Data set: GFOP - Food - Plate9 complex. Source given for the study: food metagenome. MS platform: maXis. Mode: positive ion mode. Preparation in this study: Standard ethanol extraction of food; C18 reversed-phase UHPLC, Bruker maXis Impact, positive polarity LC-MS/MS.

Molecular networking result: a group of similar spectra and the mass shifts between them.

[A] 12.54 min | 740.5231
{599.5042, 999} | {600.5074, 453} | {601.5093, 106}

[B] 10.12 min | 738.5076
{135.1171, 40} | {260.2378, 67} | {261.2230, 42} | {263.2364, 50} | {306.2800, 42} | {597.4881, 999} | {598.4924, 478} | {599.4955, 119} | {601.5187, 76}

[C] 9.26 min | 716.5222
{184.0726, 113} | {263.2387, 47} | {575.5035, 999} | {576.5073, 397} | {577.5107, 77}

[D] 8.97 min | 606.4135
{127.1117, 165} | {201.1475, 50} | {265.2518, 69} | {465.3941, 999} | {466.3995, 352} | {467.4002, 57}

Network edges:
C to A: +24.0009, +C2
B to A: +2.0155, +H2
D to A: +134.1096, +C10H14

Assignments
A: [M+H]+ of PE 36:4, C41H74NO8P (rule-based lipid annotation). Sum composition; the individual chains are not resolved.
C: Ion formula C39H75NO8P+; adduct and structure open.
B: PE 36:5, C41H72NO8P, [M+H]+; phosphatidylethanolamine by its class-specific fragments.
D: Lipid: PE 26:1 (C31H60NO8P, [M+H]+). Sum composition; the individual chains are not resolved.
